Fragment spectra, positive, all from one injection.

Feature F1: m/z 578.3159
116.0693(11.6) "C5H10NO2+" / 129.1025(5.9) / 136.0747(36.9) "C8H10NO+" / 147.0751(7.1) "C5H11N2O3+" / 173.1277(40.6) "C8H17N2O2+" / 201.1228(100.0) "C9H17N2O3+" / 235.1395(6.9) / 244.1269(21.6) "C10H18N3O4+" / 279.1306(21.3) "C14H19N2O4+" / 300.1887(28.5) "C14H26N3O4+"
Annotation: Likely formula C28H43N5O8 ([M+H]+, ion C28H44N5O8+). RT = 3.6 min

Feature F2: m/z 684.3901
86.0958(6.0) "C5H12N+" / 213.0848(9.1) / 215.1389(15.6) "C13H17N3+•" / 230.1121(100.0) / 231.1123(6.3) / 243.1317(62.8) / 244.1363(8.7) / 329.1785(7.3) / 356.2157(31.3) / 455.2865(9.7) "C27H39N2O4+"
Annotation: Likely formula C31H53N7O10 ([M+H]+, ion C31H54N7O10+). Likely class: Carboxylic acids and derivatives. RT = 3.5 min

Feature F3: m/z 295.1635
91.0538(83.5) "C7H7+" / 92.0590(3.1) / 96.0781(4.2) / 107.0492(11.9) "C7H7O+" / 110.0710(4.2) / 118.0628(6.2) / 119.0484(41.7) "C8H7O+" / 136.0746(100.0) "C8H10NO+" / 137.0777(13.2)
Annotation: H-Tyr-Leu-OH, CC(C)CC(NC(=O)C(N)Cc1ccc(O)cc1)C(=O)O or a close isomer (C15H22N2O4, [M+H]+). Likely class: Carboxylic acids and derivatives. RT = 3.0 min.
Chance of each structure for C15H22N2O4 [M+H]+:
- H-Tyr-Leu-OH, CC(C)CC(NC(=O)C(N)Cc1ccc(O)cc1)C(=O)O 0.39
- H-Tyr-Ile-OH, CCC(C)C(NC(=O)C(N)Cc1ccc(O)cc1)C(=O)O 0.09
- other 0.52

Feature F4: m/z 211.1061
80.0468(9.6) / 94.0283(38.8) "C5H4NO+" / 108.0428(11.4) "C6H6NO+" / 110.0694(9.9) / 120.0108(9.3) / 120.0789(21.6) "C8H10N+ (C2H5NO3 lost)" / 122.0226(100.0) "C6H4NO2+ (C4H11NO lost)" / 132.0815(14.1) / 138.0203(7.4) / 158.0639(11.3)
Annotation: Likely formula C10H14N2O3 ([M+H]+, ion C10H15N2O3+). RT = 2.9 min

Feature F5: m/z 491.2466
102.0548(5.5) "C4H8NO2+" / 129.1013(4.6) "C6H13N2O+" / 201.1216(12.8) "C9H17N2O3+" / 203.0986(4.1) / 217.0812(4.8) "C8H13N2O5+" / 229.1176(7.1) "C10H17N2O4+" / 229.1529(7.6) "C11H21N2O3+" / 263.1358(100.0) "C14H19N2O3+" / 264.1398(13.8) / 279.1323(7.4) "C14H19N2O4+"
Annotation: Likely formula C24H34N4O7 ([M+H]+, ion C24H35N4O7+). RT = 3.4 min.
Chance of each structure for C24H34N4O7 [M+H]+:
- CCC(C)C(NC(=O)C(N)CC(=O)O)C(=O)N1CCCC1C(=O)NC(Cc1ccccc1)C(=O)O 0.20
- CC(C)C(NC(=O)C(N)CCC(=O)O)C(=O)N1CCCC1C(=O)NC(Cc1ccccc1)C(=O)O (in silico) 0.08
- other 0.72

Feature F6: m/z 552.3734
136.0729(4.8) / 183.1476(36.1) "C10H19N2O+" / 211.1413(50.2) "C11H19N2O2+" / 212.1446(7.6) / 229.1525(100.0) "C11H21N2O3+" / 230.1538(14.1) / 231.1003(5.0) "C14H15O3+" / 324.2261(5.7) "C17H30N3O3+" / 342.2326(5.8) "C12H32N5O6+" / 552.3718(9.5) "C28H50N5O6+ precursor"
Annotation: Likely formula C28H49N5O6 ([M+H]+, ion C28H50N5O6+). RT = 4.2 min.
Chance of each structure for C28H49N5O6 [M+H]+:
- CC(C)CC(N)C(=O)N1CCCC1C(=O)NC(CC(C)C)C(=O)N1CCCC1C(=O)NC(CC(C)C)C(=O)O 0.33
- CCC(C)C(N)C(=O)N1CCCC1C(=O)NC(C(=O)N1CCCC1C(=O)NC(C(=O)O)C(C)CC)C(C)CC (in silico) 0.10
- other 0.57

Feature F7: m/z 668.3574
184.1050(6.9) / 201.1200(9.5) / 212.1014(60.2) "C9H14N3O3+" / 229.1519(100.0) "C11H21N2O3+" / 230.1541(8.8) / 244.1272(12.4) / 326.1708(8.9) / 343.1982(7.6) "C20H27N2O3+" / 440.2458(29.4) / 441.2546(7.8)
Annotation: Likely formula C30H49N7O10 ([M+H]+, ion C30H50N7O10+). Likely class: Peptidomimetics. RT = 3.5 min

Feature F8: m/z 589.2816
84.0428(10.3) "C4H6NO+" / 147.0703(10.5) / 187.1064(100.0) "C8H15N2O3+" / 212.0889(15.7) "C10H14NO4+" / 215.0985(43.4) "C7H13N5O3+•" / 226.0809(12.9) "C9H12N3O4+" / 244.0887(11.6) / 246.1426(10.4) "C10H20N3O4+" / 294.1401(10.2) / 459.1564(10.9) "C19H27N2O11+"
Annotation: Likely formula C24H40N6O11 ([M+H]+, ion C24H41N6O11+). RT = 3.0 min.
Chance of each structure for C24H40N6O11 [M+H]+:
- CC(C)CC(NC(=O)C(CC(N)=O)NC(=O)C(CCC(=O)O)NC(=O)C(NC(=O)C(N)CC(=O)O)C(C)C)C(=O)O (in silico) 0.07
- CCC(C)C(NC(=O)C(CC(N)=O)NC(=O)C(CCC(=O)O)NC(=O)C(NC(=O)C(N)CC(=O)O)C(C)C)C(=O)O (in silico) 0.04
- other 0.89

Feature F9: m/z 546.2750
86.0960(29.2) "C5H12N+" / 148.0570(15.1) / 159.0762(17.8) / 185.1638(36.0) "C10H21N2O+" / 187.0697(100.0) "C7H11N2O4+" / 213.1580(14.4) "C11H21N2O2+" / 244.1281(15.0) / 247.1311(23.4) "C15H19O3+" / 272.1576(18.3) "C12H22N3O4+" / 300.1544(46.8)
Annotation: Likely formula C23H39N5O10 ([M+H]+, ion C23H40N5O10+). RT = 3.0 min

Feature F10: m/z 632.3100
132.1019(28.7) / 197.1262(45.1) "C10H17N2O2+" / 215.1387(100.0) "C13H17N3+•" / 225.1213(35.6) "C11H17N2O3+" / 231.0984(33.9) "C14H15O3+" / 241.0811(31.4) "C10H13N2O5+" / 243.1308(91.0) "C11H19N2O4+" / 259.0912(44.8) "C10H15N2O6+" / 372.1700(35.4) "C11H26N5O9+" / 390.1832(22.7) "C16H28N3O8+"
Annotation: Likely formula C27H45N5O12 ([M+H]+, ion C27H46N5O12+). RT = 3.5 min

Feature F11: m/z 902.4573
212.1025(22.7) / 229.1530(28.1) "C11H21N2O3+" / 350.1360(10.5) / 435.2228(8.4) / 440.2512(100.0) / 441.2503(24.2) / 463.2222(6.3) / 674.3145(7.6) / 675.3245(6.9) / 902.4644(33.9)
Annotation: Likely formula C42H63N9O13 ([M+H]+, ion C42H64N9O13+). Likely class: Peptidomimetics. RT = 3.8 min.
Chance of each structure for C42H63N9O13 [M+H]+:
- CCC(C)C(NC(=O)C1CCCN1C(=O)C(CC(N)=O)NC(=O)C1CCCN1C(=O)C(NC(=O)C(CC(=O)O)NC(=O)C(CO)NC(=O)C(N)Cc1ccccc1)C(C)CC)C(=O)O 0.27
- other 0.73

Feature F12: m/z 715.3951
183.1106(30.6) "C9H15N2O2+" / 200.1373(42.4) "C9H18N3O2+" / 228.1325(100.0) "C10H18N3O3+" / 244.0915(85.4) / 357.1746(52.2) / 358.1354(33.7) / 454.1912(30.2) "C19H28N5O8+" / 471.2175(57.8) / 472.2084(31.8) "C18H30N7O8+" / 584.2995(46.0)
Annotation: Likely formula C31H54N8O11 ([M+H]+, ion C31H55N8O11+). RT = 3.7 min

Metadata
Organism: Mus musculus
Acquired on: maXis
Preparation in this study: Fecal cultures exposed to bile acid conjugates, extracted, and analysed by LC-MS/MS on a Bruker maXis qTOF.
Study design: Fecal cultures were incubated with microbially conjugated bile acids (amino acid conjugates of Gly, Ile, Leu, Phe, Tyr) at three concentrations. Blanks, extraction blanks, no-sample wells and unexposed fecal samples serve as controls.
Dose: 5 uM
Treatment: Tyr-conjugated bile acid
Material: fecal culture
Method: LC-MS maXis
Project: Fecul Cultures with Microbially Conjugated Bile Acids
